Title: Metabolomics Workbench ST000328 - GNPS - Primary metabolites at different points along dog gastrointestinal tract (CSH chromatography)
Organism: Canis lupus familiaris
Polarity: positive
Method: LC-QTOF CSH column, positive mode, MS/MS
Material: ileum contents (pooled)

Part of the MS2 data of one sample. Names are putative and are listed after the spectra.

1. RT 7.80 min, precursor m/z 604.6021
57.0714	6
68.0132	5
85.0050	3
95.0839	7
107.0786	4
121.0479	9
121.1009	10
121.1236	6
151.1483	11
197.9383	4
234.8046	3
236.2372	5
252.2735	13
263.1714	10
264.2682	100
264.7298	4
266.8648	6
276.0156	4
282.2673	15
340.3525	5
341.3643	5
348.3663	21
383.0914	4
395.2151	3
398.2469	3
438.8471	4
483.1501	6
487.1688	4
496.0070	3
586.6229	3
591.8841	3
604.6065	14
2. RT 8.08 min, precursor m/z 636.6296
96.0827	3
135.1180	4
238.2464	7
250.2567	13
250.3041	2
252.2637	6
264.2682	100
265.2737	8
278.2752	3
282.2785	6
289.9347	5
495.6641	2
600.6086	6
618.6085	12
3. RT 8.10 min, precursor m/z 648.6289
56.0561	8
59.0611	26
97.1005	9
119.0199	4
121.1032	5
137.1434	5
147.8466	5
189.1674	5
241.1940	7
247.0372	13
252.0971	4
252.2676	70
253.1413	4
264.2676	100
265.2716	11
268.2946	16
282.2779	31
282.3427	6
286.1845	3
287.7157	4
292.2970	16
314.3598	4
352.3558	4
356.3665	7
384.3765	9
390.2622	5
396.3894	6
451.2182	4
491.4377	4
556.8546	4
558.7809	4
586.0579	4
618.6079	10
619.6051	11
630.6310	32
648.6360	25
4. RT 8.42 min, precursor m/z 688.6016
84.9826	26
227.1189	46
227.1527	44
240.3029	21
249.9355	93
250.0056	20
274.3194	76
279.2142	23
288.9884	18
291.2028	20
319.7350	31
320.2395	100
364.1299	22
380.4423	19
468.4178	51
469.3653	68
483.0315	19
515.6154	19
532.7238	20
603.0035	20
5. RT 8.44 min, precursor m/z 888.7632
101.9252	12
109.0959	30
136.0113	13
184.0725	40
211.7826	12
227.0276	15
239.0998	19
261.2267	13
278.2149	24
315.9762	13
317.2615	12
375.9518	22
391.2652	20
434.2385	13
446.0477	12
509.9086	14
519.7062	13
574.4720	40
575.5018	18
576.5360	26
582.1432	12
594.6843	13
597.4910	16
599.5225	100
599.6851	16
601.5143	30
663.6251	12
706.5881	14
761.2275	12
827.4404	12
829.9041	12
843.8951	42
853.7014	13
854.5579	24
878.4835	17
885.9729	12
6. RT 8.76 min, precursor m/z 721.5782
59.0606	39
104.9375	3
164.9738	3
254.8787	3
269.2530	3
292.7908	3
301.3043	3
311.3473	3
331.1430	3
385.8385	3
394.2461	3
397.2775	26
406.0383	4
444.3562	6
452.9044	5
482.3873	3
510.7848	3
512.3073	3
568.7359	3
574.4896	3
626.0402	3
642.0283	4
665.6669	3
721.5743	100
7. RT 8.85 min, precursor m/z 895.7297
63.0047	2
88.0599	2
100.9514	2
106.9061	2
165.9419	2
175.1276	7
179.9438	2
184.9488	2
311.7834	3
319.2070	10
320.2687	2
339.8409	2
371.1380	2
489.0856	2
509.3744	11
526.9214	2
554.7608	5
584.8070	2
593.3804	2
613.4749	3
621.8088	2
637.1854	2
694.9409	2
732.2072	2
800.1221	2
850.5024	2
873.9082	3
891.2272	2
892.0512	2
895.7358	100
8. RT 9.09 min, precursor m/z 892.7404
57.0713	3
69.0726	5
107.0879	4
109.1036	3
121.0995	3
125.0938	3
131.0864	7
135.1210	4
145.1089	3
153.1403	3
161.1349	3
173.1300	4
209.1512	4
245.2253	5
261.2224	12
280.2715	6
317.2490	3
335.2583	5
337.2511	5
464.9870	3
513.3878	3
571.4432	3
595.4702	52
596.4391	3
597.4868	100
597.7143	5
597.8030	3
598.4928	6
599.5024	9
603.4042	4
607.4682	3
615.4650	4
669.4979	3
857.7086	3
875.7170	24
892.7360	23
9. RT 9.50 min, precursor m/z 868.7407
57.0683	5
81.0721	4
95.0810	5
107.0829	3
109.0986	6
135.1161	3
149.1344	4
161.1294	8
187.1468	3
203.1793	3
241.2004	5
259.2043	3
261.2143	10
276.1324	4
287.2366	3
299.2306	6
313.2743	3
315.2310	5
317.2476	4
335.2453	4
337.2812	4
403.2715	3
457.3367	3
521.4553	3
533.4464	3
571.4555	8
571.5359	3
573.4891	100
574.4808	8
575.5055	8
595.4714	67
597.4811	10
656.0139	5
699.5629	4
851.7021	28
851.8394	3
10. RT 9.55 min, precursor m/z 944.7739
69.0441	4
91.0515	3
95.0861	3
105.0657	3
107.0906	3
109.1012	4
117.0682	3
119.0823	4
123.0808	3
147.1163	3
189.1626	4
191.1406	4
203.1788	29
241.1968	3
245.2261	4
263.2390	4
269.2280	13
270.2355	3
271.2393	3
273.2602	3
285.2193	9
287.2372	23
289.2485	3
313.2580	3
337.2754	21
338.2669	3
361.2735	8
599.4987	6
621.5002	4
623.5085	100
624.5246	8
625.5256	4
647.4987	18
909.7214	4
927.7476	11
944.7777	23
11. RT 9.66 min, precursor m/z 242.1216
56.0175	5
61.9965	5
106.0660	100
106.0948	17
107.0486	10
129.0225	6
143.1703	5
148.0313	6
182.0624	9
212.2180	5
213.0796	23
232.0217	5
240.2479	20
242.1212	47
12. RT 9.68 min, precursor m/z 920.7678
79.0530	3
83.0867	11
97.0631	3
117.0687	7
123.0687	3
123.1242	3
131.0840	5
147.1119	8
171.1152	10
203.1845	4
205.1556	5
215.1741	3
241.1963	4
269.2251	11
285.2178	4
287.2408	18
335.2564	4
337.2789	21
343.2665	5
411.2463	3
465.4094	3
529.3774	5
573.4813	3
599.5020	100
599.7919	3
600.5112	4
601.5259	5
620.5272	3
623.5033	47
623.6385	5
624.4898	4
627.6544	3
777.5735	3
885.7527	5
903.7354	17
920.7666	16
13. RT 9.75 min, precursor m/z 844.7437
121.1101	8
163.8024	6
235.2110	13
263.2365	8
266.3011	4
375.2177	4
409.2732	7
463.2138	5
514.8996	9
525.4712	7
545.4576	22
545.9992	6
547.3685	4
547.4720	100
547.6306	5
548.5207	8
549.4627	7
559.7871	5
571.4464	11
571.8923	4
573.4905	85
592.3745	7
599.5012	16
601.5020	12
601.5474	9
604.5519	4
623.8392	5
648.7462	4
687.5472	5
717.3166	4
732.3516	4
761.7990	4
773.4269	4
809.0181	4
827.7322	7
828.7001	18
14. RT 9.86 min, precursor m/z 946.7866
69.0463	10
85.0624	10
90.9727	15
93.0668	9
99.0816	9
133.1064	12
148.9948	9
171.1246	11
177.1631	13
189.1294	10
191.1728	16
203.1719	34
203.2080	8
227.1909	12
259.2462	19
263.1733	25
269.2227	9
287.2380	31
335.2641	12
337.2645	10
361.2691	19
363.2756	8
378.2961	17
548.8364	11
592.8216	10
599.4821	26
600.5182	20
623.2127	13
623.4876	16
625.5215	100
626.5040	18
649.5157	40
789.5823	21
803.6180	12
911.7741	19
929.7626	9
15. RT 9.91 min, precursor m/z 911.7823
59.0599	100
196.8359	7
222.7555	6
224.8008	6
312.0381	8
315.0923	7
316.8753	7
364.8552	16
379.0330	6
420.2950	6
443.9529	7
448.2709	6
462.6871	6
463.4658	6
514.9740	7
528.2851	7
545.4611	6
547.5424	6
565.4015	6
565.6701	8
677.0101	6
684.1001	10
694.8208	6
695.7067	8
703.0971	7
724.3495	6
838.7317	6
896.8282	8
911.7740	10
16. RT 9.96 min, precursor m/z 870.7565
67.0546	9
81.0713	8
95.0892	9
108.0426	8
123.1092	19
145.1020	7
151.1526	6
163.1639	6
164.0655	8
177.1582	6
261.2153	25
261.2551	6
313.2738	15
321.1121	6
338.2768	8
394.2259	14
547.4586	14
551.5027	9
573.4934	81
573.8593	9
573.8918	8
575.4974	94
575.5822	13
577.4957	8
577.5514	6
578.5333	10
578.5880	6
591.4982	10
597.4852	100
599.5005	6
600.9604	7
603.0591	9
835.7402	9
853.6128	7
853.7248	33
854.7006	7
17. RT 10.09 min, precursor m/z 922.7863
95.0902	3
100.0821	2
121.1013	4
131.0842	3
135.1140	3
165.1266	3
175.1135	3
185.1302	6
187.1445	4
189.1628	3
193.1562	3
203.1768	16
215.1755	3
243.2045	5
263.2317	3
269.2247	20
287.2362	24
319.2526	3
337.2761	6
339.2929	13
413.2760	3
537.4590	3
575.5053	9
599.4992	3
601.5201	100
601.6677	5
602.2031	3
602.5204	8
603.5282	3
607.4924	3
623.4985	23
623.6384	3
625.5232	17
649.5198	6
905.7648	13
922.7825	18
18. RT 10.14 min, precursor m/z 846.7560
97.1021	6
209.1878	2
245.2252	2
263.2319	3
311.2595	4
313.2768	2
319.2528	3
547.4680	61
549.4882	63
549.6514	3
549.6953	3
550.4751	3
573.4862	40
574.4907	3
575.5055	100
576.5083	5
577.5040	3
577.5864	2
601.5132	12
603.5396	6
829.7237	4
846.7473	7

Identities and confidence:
1 (604.6021): Head-group and chain ions give ceramide: Cer 18:1;O2/22:0, C40H79NO3, [M+H-H2O]+. Double-bond positions are not determined.
2 (636.6296): Fragments are those of a ceramide. Mass fits Cer 18:1;O2/23:0, C41H81NO3, as [M+H]+.
3 (648.6289): [M+H]+ of Cer 18:1;O2/24:1, C42H81NO3 (rule-based lipid annotation). Double-bond positions are not determined.
4 (688.6016): Not annotated.
5 (888.7632): No confident match or formula.
6 (721.5782): No annotation.
7 (895.7297): Unassigned.
8 (892.7404): [M+NH4]+ of TG 54:8, C57H94O6 (rule-based lipid annotation). Sum composition; the individual chains are not resolved.
9 (868.7407): Lipid: TG 52:6 (C55H94O6, [M+NH4]+).
10 (944.7739): Composition C61H102NO6+; not identified further. Class: Glycerolipids.
11 (242.1216): Not annotated.
12 (920.7678): Level 3: TG 56:8 | C59H98O6 | [M+NH4]+.
13 (844.7437): [M+NH4]+ of TG 50:4, C53H94O6 (rule-based lipid annotation). Only the total of carbons and double bonds is known.
14 (946.7866): Composition C61H104NO6+; not identified further. Class: Glycerolipids. (p = 0.97)
15 (911.7823): Composition C57H103N2O6+; not identified further. This ion alone may not settle the call. (p = 0.95)
16 (870.7565): Composition C55H100NO6+; not identified further. Class: Glycerolipids. (p = 1.00)
17 (922.7863): Composition C59H104NO6+; not identified further. Class: Glycerolipids. (p = 1.00)
18 (846.7560): Lipid: TG 50:3 (C53H96O6, [M+NH4]+). Only the total of carbons and double bonds is known.
